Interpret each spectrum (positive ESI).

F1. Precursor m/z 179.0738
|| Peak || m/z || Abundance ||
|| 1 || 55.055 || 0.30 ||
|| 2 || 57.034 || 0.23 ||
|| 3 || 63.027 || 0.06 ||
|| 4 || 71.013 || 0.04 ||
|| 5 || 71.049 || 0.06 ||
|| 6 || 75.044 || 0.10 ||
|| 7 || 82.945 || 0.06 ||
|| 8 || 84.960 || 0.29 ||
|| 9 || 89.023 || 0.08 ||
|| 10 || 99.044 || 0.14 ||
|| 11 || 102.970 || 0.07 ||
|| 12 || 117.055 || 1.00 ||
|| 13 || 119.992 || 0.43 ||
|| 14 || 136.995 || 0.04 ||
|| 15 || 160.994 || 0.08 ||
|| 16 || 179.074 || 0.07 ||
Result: C7H15O3S+; most likely C7H15O3S as [M]+. No structure assigned. Likely class: Fatty Acyls. Retention 19 s.
Fragment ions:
179.074 C7H15O3S+ (precursor)
117.055 C5H9O3+ (C2H6S lost)
99.044 C5H7O2+ (C2H8OS lost)
89.023 C3H5O3+ (C4H10S lost)
75.044 C3H7O2+
71.049 C4H7O+
71.013 C3H3O2+
63.027 C2H7S+
57.034 C3H5O+
55.055 C4H7+
Chance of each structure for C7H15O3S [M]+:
(4-carboxy-3-hydroxybutyl)-dimethylsulfanium, C[S+](C)CCC(O)CC(=O)O: 0.26
COC(=O)C(O)CC[S+](C)C (in silico): 0.12
4-dimethylsulfonio-2-methoxybutyrate, COC(CC[S+](C)C)C(=O)O: 0.08
none of these: 0.54

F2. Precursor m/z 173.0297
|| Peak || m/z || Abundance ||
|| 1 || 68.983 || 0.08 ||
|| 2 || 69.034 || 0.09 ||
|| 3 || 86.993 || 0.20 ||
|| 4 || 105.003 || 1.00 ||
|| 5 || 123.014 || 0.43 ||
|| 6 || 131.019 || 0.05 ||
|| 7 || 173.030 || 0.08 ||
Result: No confident match or formula. Retention 24 s.

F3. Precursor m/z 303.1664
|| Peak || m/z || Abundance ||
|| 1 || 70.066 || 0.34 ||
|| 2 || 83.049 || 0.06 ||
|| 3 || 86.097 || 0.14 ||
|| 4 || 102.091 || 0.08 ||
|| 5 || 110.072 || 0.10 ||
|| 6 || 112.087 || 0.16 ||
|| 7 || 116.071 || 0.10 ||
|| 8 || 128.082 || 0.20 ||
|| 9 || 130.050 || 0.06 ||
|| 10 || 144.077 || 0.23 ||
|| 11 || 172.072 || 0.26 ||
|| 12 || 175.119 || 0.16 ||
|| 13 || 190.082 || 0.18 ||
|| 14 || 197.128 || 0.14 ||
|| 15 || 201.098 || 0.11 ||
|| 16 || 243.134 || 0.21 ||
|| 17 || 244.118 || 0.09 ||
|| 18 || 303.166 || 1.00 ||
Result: C12H23N4O5+; most likely C12H22N4O5 as [M+H]+. No structure assigned. Likely class: Carboxylic acids and derivatives. Retention 34 s.
Fragment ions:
303.166 C12H23N4O5+ (precursor)
244.118 C11H18NO5+ (CH5N3 lost)
243.134 C11H19N2O4+ (CH4N2O lost)
201.098 C7H13N4O3+
197.128 C10H17N2O2+
190.082 C6H12N3O4+
175.119 C6H15N4O2+
172.072 C6H10N3O3+
144.077 C5H10N3O2+
130.050 C5H8NO3+
128.082 C5H10N3O+
116.071 C5H10NO2+
112.087 C5H10N3+
110.072 C5H8N3+
102.091 C5H12NO+
86.097 C5H12N+
83.049 C5H7O+
70.066 C4H8N+

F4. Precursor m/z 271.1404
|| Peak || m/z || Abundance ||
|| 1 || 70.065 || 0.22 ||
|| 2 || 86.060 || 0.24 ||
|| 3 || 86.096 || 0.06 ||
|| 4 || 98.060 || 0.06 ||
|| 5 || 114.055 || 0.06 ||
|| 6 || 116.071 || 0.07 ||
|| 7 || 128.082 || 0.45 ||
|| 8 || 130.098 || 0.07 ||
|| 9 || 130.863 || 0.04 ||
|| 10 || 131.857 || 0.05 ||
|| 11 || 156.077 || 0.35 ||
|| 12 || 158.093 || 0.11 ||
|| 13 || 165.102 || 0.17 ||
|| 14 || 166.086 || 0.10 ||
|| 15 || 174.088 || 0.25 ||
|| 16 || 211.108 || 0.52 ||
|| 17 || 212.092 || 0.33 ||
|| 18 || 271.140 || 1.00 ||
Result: C11H19N4O4+; most likely C11H18N4O4 as [M+H]+. No structure assigned. Likely class: Carboxylic acids and derivatives. Retention 35 s.
Fragment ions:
271.140 C11H19N4O4+ (precursor)
212.092 C10H14NO4+ (CH5N3 lost)
211.108 C10H15N2O3+ (CH4N2O lost)
174.088 C6H12N3O3+ (C5H7NO lost)
166.086 C9H12NO2+
165.102 C9H13N2O+
158.093 C6H12N3O2+
156.077 C6H10N3O2+
130.098 C5H12N3O+
128.082 C5H10N3O+
116.071 C5H10NO2+
114.055 C5H8NO2+
98.060 C5H8NO+
86.096 C5H12N+
86.060 C4H8NO+
70.065 C4H8N+
Chance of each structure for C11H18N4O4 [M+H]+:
N=C(N)NCCCC(=O)C(=O)N1CCCC1C(=O)O (in silico): 0.19
none of these: 0.81

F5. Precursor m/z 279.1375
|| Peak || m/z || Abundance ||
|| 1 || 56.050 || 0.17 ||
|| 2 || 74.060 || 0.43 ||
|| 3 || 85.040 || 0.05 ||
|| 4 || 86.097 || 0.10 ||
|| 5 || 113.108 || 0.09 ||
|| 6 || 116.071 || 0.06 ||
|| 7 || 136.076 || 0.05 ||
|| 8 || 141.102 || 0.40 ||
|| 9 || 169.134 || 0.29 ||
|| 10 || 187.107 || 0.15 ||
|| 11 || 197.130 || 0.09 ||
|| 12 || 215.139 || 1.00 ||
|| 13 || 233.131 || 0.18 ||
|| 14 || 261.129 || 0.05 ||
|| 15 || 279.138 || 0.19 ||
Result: C11H23N2O4S+; most likely C11H22N2O4S as [M+H]+. No structure assigned. Retention 36 s.
Fragment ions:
279.138 C11H23N2O4S+ (precursor)
233.131 C10H21N2O2S+ (CH2O2 lost)
215.139 C10H19N2O3+ (CH4OS lost)
187.107 C8H15N2O3+ (C3H8OS lost)
169.134 C9H17N2O+
141.102 C7H13N2O+
136.076 C8H10NO+
116.071 C5H10NO2+
113.108 C6H13N2+
86.097 C5H12N+
85.040 C3H5N2O+
74.060 C3H8NO+
56.050 C3H6N+
Chance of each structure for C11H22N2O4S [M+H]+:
CC(C)CC(NC(=O)C(N)CCS(C)=O)C(=O)O (in silico): 0.09
CCC(C)C(NC(=O)C(N)CCS(C)=O)C(=O)O (in silico): 0.07
none of these: 0.84

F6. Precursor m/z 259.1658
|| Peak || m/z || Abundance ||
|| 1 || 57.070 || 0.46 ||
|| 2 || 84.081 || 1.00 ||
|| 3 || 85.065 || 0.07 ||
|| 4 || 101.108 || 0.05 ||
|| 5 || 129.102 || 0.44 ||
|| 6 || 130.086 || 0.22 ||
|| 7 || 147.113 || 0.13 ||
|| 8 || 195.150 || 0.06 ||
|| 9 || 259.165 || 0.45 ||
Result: C12H23N2O4+; most likely C12H22N2O4 as [M+H]+. No structure assigned. Retention 117 s.
Fragment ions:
259.165 C12H23N2O4+ (precursor)
195.150 C11H19N2O+ (CH2O2 + H2O lost)
147.113 C6H15N2O2+
130.086 C6H12NO2+
129.102 C6H13N2O+
101.108 C5H13N2+
85.065 C5H9O+
84.081 C5H10N+
57.070 C4H9+

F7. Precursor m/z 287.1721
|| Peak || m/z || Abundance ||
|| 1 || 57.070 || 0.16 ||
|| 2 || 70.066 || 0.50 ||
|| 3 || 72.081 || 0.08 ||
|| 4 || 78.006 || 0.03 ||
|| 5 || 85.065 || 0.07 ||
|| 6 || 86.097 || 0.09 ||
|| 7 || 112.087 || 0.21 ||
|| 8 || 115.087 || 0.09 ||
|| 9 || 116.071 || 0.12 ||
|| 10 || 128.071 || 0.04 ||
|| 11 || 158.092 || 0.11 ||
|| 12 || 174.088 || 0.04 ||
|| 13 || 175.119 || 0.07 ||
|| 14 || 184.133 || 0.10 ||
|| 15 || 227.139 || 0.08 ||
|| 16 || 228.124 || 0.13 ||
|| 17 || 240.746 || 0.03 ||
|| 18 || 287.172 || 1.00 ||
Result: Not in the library, but it fragments like Arg-C5:0 (CCCCC(=O)NC(CCCN=C(N)N)C(=O)O) offset by +27.9949 = +CO. (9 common, 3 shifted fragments) Likely C12H22N4O4, observed as [M+H]+. The link is tentative. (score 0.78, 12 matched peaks). Retention 135 s.
Fragment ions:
287.172 C12H23N4O4+ (precursor)
228.124 C11H18NO4+ (CH5N3 lost)
227.139 C11H19N2O3+ (CH4N2O lost)
184.133 C10H18NO2+
175.119 C6H15N4O2+
158.092 C6H12N3O2+
116.071 C5H10NO2+
115.087 C5H11N2O+
112.087 C5H10N3+
85.065 C5H9O+
72.081 C4H10N+
70.066 C4H8N+
57.070 C4H9+

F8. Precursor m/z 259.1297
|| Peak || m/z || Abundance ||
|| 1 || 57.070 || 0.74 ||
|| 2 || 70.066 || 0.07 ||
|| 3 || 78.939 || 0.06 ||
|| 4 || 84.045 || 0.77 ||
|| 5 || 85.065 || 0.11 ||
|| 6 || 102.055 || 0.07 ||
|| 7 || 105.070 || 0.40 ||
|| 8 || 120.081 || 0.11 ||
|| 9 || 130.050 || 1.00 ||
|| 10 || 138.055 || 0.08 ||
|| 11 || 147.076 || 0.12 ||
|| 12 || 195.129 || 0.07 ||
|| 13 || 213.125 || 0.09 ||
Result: C11H19N2O5+; most likely C11H18N2O5 as [M+H]+. No structure assigned. Likely class: Carboxylic acids and derivatives. Retention 147 s.
Fragment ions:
147.076 C5H11N2O3+
138.055 C7H8NO2+
130.050 C5H8NO3+
120.081 C8H10N+
105.070 C8H9+
102.055 C4H8NO2+
85.065 C5H9O+
84.045 C4H6NO+
70.066 C4H8N+
57.070 C4H9+
Chance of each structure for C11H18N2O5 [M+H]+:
CCC(C)C(=O)C(=O)NC(CCC(N)=O)C(=O)O (in silico): 0.10
none of these: 0.90

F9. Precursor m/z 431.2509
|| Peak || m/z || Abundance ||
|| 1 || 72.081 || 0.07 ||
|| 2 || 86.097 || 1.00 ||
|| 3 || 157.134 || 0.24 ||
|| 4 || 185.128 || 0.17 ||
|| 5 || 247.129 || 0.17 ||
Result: C19H35N4O7+; most likely C19H34N4O7 as [M+H]+. No structure assigned. Likely class: Polypeptides. Retention 149 s.
Fragment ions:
247.129 C10H19N2O5+
185.128 C9H17N2O2+
157.134 C8H17N2O+
86.097 C5H12N+
72.081 C4H10N+

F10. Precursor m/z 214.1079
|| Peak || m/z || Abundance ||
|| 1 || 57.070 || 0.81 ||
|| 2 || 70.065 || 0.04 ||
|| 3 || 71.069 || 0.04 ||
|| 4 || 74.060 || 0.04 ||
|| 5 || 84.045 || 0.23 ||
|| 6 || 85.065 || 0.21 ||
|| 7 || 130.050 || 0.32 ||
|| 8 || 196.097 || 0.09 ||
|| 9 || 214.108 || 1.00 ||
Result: Ion formula probably C10H16NO4+. Likely class: Carboxylic acids and derivatives. Retention 159 s.
Fragment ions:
214.108 C10H16NO4+ (precursor)
196.097 C10H14NO3+ (H2O lost)
130.050 C5H8NO3+ (C5H8O lost)
85.065 C5H9O+
84.045 C4H6NO+
74.060 C3H8NO+
70.065 C4H8N+
57.070 C4H9+

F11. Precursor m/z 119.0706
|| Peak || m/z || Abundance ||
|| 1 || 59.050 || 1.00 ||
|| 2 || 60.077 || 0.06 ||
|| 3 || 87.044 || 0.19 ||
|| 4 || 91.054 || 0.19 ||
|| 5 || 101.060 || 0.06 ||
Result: C5H11O3+; most likely C5H10O3 as [M+H]+. No structure assigned. Retention 166 s.
Fragment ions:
101.060 C5H9O2+ (H2O lost)
87.044 C4H7O2+ (CH4O lost)
59.050 C3H7O+ (C2H4O2 lost)
Chance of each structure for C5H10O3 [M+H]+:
COC(=O)CC(C)O: 0.19
3-hydroxypentanoic acid, CCC(O)CC(=O)O: 0.10
3-methoxybutanoic acid, COC(C)CC(=O)O: 0.05
none of these: 0.66

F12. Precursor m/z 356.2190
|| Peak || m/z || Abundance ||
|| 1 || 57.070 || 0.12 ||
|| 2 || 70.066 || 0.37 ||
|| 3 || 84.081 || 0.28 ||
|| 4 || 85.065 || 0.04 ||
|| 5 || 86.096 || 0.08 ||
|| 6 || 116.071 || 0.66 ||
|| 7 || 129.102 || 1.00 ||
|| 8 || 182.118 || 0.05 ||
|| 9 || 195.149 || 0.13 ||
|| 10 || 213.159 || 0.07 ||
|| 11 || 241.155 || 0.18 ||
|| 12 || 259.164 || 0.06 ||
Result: C17H30N3O5+; most likely C17H29N3O5 as [M+H]+. No structure assigned. Likely class: Carboxylic acids and derivatives. Retention 177 s.
Fragment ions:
241.155 C12H21N2O3+
195.149 C11H19N2O+
182.118 C10H16NO2+
129.102 C6H13N2O+
116.071 C5H10NO2+
86.096 C5H12N+
85.065 C5H9O+
84.081 C5H10N+
70.066 C4H8N+
57.070 C4H9+

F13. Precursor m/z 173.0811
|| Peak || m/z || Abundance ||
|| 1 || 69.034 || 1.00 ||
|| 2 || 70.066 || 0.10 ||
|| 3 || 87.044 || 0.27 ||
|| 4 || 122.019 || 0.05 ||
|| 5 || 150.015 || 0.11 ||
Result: Composition C8H13O4+; not identified further. Retention 187 s.
Fragment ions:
87.044 C4H7O2+ (C4H6O2 lost)
69.034 C4H5O+

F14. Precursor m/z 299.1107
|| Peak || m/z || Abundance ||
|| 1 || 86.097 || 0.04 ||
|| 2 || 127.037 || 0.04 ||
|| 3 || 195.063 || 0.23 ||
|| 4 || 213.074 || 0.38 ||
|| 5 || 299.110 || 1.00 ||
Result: No annotation. Retention 188 s.

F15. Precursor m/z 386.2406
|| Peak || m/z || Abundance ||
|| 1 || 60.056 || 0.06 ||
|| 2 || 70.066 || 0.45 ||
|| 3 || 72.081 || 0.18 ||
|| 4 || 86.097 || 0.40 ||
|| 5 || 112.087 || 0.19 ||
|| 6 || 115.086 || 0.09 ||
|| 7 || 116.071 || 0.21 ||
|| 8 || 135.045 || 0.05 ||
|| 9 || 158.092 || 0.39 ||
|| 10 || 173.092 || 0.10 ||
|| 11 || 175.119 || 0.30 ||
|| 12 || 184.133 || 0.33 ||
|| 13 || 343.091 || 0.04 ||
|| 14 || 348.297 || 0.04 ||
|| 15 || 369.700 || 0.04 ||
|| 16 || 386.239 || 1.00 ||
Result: C17H32N5O5+; most likely C17H31N5O5 as [M+H]+. No structure assigned. Retention 190 s.
Fragment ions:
386.239 C17H32N5O5+ (precursor)
184.133 C10H18NO2+
175.119 C6H15N4O2+
173.092 C7H13N2O3+
158.092 C6H12N3O2+
135.045 C8H7O2+
116.071 C5H10NO2+
115.086 C5H11N2O+
112.087 C5H10N3+
86.097 C5H12N+
72.081 C4H10N+
70.066 C4H8N+
Chance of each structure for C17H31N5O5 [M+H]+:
CC(C)CC(NC(=O)C(=O)C(C)C)C(=O)NC(CCCN=C(N)N)C(=O)O (in silico): 0.07
CCC(C)C(NC(=O)C(=O)C(C)C)C(=O)NC(CCCN=C(N)N)C(=O)O (in silico): 0.06
none of these: 0.87

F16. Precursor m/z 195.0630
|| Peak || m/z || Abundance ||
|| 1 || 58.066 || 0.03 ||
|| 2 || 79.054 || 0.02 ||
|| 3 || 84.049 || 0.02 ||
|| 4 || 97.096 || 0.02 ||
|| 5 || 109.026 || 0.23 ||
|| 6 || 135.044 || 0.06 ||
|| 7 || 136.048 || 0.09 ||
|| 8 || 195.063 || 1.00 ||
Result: Composition C8H12NaO4+; not identified further. Retention 192 s.
Fragment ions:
195.063 C8H12NaO4+ (precursor)
135.044 C8H7O2+ (H5NaO2 lost)
109.026 C4H6NaO2+ (C4H6O2 lost)
79.054 C6H7+

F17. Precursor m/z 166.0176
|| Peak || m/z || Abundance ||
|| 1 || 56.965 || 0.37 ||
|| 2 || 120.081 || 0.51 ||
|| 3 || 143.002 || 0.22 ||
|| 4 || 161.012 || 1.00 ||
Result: No annotation. Retention 195 s.

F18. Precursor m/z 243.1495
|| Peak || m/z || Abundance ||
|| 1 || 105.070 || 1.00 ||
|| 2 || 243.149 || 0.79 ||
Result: Composition C15H19N2O+; not identified further. Retention 199 s.
Fragment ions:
243.149 C15H19N2O+ (precursor)
105.070 C8H9+

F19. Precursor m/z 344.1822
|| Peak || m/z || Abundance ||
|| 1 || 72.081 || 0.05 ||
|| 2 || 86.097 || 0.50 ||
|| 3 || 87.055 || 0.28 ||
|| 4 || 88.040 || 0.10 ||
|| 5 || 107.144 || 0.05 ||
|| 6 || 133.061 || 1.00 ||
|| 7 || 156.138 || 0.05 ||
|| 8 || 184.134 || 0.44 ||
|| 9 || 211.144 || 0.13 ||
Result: C15H26N3O6+; most likely C15H25N3O6 as [M+H]+. No structure assigned. Retention 204 s.
Fragment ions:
211.144 C11H19N2O2+
184.134 C10H18NO2+
156.138 C9H18NO+
133.061 C4H9N2O3+
88.040 C3H6NO2+
87.055 C3H7N2O+
86.097 C5H12N+
72.081 C4H10N+

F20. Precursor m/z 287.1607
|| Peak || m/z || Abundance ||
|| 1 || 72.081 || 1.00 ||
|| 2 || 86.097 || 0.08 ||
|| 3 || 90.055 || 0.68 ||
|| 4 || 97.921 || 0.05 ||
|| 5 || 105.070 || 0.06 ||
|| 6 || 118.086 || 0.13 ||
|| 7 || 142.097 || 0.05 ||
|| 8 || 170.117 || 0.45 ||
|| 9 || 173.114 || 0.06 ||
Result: C13H23N2O5+; most likely C13H22N2O5 as [M+H]+. No structure assigned. Retention 208 s.
Fragment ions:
170.117 C9H16NO2+
118.086 C5H12NO2+
105.070 C8H9+
90.055 C3H8NO2+
86.097 C5H12N+
72.081 C4H10N+

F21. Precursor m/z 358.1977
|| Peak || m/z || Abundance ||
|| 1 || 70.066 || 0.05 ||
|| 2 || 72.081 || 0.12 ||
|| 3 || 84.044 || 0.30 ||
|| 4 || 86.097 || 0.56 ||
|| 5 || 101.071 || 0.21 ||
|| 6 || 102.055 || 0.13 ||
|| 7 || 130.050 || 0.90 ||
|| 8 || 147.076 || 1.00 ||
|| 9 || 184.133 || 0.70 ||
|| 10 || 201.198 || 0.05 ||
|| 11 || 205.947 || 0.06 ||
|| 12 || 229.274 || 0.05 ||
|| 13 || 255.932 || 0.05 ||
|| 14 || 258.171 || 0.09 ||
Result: C16H28N3O6+; most likely C16H27N3O6 as [M+H]+. No structure assigned. Likely class: Carboxylic acids and derivatives. Retention 209 s.
Fragment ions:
258.171 C13H24NO4+
184.133 C10H18NO2+
147.076 C5H11N2O3+
130.050 C5H8NO3+
102.055 C4H8NO2+
101.071 C4H9N2O+
86.097 C5H12N+
84.044 C4H6NO+
72.081 C4H10N+
70.066 C4H8N+

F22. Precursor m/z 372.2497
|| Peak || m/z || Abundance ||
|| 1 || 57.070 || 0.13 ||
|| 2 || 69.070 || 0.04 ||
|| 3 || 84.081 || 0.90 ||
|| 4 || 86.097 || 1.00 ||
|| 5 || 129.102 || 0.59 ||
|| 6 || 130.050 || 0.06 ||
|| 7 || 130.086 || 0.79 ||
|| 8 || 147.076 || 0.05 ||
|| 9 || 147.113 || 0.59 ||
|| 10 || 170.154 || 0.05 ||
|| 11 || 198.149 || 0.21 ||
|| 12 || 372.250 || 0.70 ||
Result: C18H34N3O5+; most likely C18H33N3O5 as [M+H]+. No structure assigned. Retention 209 s.
Fragment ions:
372.250 C18H34N3O5+ (precursor)
198.149 C11H20NO2+
170.154 C10H20NO+
147.113 C6H15N2O2+
147.076 C5H11N2O3+
130.086 C6H12NO2+
130.050 C5H8NO3+
129.102 C6H13N2O+
86.097 C5H12N+
84.081 C5H10N+
69.070 C5H9+
57.070 C4H9+

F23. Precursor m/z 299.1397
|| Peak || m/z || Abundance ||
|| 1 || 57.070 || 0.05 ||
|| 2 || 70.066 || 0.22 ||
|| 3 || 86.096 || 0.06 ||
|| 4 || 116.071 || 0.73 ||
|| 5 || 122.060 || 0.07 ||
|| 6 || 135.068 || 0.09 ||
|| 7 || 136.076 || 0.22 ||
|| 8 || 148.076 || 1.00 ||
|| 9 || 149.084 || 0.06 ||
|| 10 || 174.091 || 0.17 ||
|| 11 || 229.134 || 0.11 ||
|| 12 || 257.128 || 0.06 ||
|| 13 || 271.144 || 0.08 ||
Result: C17H19N2O3+; most likely C17H18N2O3 as [M+H]+. No structure assigned. Retention 214 s.
Fragment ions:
271.144 C16H19N2O2+ (CO lost)
229.134 C14H17N2O+ (C3H2O2 lost)
174.091 C11H12NO+
148.076 C9H10NO+
136.076 C8H10NO+
122.060 C7H8NO+
116.071 C5H10NO2+
86.096 C5H12N+
70.066 C4H8N+
57.070 C4H9+

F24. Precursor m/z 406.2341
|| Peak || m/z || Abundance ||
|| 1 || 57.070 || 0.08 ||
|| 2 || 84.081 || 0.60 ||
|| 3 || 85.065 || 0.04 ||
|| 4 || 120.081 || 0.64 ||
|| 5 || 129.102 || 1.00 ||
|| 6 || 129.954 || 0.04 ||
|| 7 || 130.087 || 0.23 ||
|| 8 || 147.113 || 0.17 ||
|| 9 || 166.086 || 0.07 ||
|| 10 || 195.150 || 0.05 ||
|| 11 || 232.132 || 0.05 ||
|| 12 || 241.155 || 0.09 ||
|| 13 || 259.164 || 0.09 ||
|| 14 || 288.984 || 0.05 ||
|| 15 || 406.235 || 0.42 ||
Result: C21H32N3O5+; most likely C21H31N3O5 as [M+H]+. No structure assigned. Likely class: Carboxylic acids and derivatives. Retention 226 s.
Fragment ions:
406.235 C21H32N3O5+ (precursor)
241.155 C12H21N2O3+
195.150 C11H19N2O+
166.086 C9H12NO2+
147.113 C6H15N2O2+
130.087 C6H12NO2+
129.102 C6H13N2O+
120.081 C8H10N+
85.065 C5H9O+
84.081 C5H10N+
57.070 C4H9+

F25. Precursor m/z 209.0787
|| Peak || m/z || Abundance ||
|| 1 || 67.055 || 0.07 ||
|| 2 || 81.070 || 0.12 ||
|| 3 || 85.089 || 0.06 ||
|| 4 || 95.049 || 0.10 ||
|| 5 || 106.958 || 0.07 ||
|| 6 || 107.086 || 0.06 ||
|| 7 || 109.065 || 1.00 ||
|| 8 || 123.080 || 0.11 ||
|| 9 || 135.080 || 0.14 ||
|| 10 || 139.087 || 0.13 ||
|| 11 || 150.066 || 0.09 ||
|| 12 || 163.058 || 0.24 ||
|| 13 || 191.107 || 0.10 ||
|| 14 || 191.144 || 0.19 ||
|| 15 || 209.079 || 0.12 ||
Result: Composition C9H14NaO4+; not identified further. Another ion of the same compound would help confirm this. Retention 229 s.
Fragment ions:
209.079 C9H14NaO4+ (precursor)
135.080 C9H11O+ (H3NaO3 lost)
123.080 C8H11O+ (CH3NaO3 lost)
109.065 C7H9O+
107.086 C8H11+
95.049 C6H7O+
81.070 C6H9+
67.055 C5H7+

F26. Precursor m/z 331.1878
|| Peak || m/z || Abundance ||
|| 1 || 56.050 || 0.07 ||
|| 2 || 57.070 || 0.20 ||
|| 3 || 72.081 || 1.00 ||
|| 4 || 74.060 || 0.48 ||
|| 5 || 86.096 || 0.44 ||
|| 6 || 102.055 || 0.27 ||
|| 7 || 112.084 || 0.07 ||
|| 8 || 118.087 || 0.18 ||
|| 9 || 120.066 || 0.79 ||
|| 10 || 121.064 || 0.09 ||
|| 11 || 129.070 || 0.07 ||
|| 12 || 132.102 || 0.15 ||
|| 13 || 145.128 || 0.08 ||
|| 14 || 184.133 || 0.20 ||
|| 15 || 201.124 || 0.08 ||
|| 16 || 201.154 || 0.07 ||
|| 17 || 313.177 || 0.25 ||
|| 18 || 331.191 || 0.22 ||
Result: C15H27N2O6+; most likely C15H26N2O6 as [M+H]+. No structure assigned. Likely class: Carboxylic acids and derivatives. Retention 230 s.
Fragment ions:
331.191 C15H27N2O6+ (precursor)
313.177 C15H25N2O5+ (H2O lost)
201.124 C9H17N2O3+
184.133 C10H18NO2+
132.102 C6H14NO2+
129.070 C10H9+
121.064 C8H9O+
120.066 C4H10NO3+
118.087 C5H12NO2+
102.055 C4H8NO2+
86.096 C5H12N+
74.060 C3H8NO+
72.081 C4H10N+
57.070 C4H9+
56.050 C3H6N+

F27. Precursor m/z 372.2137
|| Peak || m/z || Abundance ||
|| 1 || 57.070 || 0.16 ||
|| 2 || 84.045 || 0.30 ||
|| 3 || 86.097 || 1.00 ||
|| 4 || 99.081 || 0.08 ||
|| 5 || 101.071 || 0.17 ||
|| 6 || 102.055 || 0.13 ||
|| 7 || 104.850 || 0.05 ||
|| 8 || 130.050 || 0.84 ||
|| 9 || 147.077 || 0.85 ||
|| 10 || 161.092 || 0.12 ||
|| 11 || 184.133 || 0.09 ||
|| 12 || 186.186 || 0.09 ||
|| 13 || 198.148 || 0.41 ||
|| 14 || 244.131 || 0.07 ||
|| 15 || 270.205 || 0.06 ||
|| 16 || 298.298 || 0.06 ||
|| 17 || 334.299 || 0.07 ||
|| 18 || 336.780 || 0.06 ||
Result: C17H30N3O6+; most likely C17H29N3O6 as [M+H]+. No structure assigned. Likely class: Carboxylic acids and derivatives. Retention 232 s.
Fragment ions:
198.148 C11H20NO2+
186.186 C11H24NO+
184.133 C10H18NO2+
161.092 C6H13N2O3+
147.077 C5H11N2O3+
130.050 C5H8NO3+
102.055 C4H8NO2+
101.071 C4H9N2O+
99.081 C6H11O+
86.097 C5H12N+
84.045 C4H6NO+
57.070 C4H9+

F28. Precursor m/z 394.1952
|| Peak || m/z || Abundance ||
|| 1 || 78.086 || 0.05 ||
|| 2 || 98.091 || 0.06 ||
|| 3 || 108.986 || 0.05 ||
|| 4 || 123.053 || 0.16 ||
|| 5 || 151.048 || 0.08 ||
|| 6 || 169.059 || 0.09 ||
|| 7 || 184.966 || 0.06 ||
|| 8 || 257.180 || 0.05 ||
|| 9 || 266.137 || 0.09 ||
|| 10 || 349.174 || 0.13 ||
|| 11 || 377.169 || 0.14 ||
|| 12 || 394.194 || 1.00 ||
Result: Composition C17H29N3NaO6+; not identified further. Likely class: Carboxylic acids and derivatives. Retention 235 s.
Fragment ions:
394.194 C17H29N3NaO6+ (precursor)
377.169 C17H26N2NaO6+ (NH3 lost)
349.174 C16H26N2NaO5+ (CH3NO lost)
266.137 C12H21NNaO4+
169.059 C5H10N2NaO3+
151.048 C5H8N2NaO2+
123.053 C4H8N2NaO+

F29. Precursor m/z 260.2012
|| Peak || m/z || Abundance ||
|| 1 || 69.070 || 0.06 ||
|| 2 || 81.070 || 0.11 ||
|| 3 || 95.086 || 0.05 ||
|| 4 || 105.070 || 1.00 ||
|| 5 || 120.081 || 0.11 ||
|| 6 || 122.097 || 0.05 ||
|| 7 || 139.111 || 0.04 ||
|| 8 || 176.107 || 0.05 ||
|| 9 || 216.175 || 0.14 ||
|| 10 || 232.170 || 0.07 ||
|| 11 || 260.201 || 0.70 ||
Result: Composition C17H26NO+; not identified further. Retention 242 s.
Fragment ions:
260.201 C17H26NO+ (precursor)
232.170 C15H22NO+ (C2H4 lost)
216.175 C15H22N+ (C2H4O lost)
176.107 C11H14NO+ (C6H12 lost)
139.111 C9H15O+
122.097 C8H12N+
120.081 C8H10N+
105.070 C8H9+
95.086 C7H11+
81.070 C6H9+
69.070 C5H9+

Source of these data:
Source given for the study: environmental samples
Acquired on: Q Exactive
Method: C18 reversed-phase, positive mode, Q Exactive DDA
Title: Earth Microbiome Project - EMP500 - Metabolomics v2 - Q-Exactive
